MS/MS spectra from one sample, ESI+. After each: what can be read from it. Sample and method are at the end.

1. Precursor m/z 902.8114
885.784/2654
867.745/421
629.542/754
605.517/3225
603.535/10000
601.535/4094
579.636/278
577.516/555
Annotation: triacylglycerol; TG 54:3; C57H104O6; [M+NH4]+. RT 1685 s.
Peak formulas, by exact mass: 577.516 C37H69O4+; 603.535 C39H71O4+; 885.784 C57H105O6+ (loss of NH3)

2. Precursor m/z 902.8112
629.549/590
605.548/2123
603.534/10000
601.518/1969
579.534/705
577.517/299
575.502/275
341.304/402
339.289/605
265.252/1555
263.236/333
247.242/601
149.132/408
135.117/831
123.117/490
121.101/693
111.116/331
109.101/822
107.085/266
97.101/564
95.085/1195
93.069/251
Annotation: Lipid: TG 54:3 (C57H104O6, [M+NH4]+). RT 1694 s.
Peak formulas, by exact mass: 95.085 C7H11+; 97.101 C7H13+; 109.101 C8H13+; 121.101 C9H13+; 123.117 C9H15+; 135.117 C10H15+; 149.132 C11H17+; 247.242 C18H31+; 265.252 C18H33O+; 339.289 C21H39O3+; 341.304 C21H41O3+; 579.534 C37H71O4+; 601.518 C39H69O4+; 603.534 C39H71O4+; 605.548 C39H73O4+; 629.549 C41H73O4+

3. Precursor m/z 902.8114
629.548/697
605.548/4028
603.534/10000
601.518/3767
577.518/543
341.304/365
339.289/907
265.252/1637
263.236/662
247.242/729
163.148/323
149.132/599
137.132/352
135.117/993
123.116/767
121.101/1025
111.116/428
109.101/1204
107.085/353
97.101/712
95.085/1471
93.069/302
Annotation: Lipid: TG 54:3 (C57H104O6, [M+NH4]+). RT 1685 s.
Peak formulas, by exact mass: 95.085 C7H11+; 97.101 C7H13+; 109.101 C8H13+; 111.116 C8H15+; 121.101 C9H13+; 123.116 C9H15+; 135.117 C10H15+; 149.132 C11H17+; 247.242 C18H31+; 263.236 C18H31O+; 265.252 C18H33O+; 339.289 C21H39O3+; 577.518 C37H69O4+; 601.518 C39H69O4+; 603.534 C39H71O4+; 605.548 C39H73O4+; 629.548 C41H73O4+

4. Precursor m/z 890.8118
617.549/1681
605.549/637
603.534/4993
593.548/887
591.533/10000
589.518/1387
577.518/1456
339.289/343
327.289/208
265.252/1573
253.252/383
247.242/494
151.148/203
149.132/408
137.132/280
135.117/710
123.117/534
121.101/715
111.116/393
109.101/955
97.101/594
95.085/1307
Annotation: triacylglycerol; TG 53:2; C56H104O6; [M+NH4]+. RT 1691 s.
Peak formulas, by exact mass: 95.085 C7H11+; 97.101 C7H13+; 109.101 C8H13+; 121.101 C9H13+; 123.117 C9H15+; 135.117 C10H15+; 149.132 C11H17+; 247.242 C18H31+; 265.252 C18H33O+; 577.518 C37H69O4+; 589.518 C38H69O4+; 591.533 C38H71O4+; 593.548 C38H73O4+; 603.534 C39H71O4+; 605.549 C39H73O4+; 617.549 C40H73O4+

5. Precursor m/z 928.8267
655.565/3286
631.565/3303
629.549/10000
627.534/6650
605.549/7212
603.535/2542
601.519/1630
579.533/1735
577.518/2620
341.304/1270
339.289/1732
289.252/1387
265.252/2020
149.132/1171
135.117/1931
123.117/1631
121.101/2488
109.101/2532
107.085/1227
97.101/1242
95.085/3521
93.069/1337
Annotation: Level 3: TG 56:4 | C59H106O6 | [M+NH4]+. RT 1685 s.
Peak formulas, by exact mass: 93.069 C7H9+; 95.085 C7H11+; 97.101 C7H13+; 107.085 C8H11+; 109.101 C8H13+; 121.101 C9H13+; 123.117 C9H15+; 135.117 C10H15+; 149.132 C11H17+; 265.252 C18H33O+; 289.252 C20H33O+; 339.289 C21H39O3+; 341.304 C21H41O3+; 577.518 C37H69O4+; 579.533 C37H71O4+; 601.519 C39H69O4+; 603.535 C39H71O4+; 605.549 C39H73O4+; 627.534 C41H71O4+; 629.549 C41H73O4+; 631.565 C41H75O4+; 655.565 C43H75O4+

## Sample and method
Instrument: LTQ Velos ETD
Method: LC-MS/MS lipidomics, positive mode
Run type: pooled QC
Dataset: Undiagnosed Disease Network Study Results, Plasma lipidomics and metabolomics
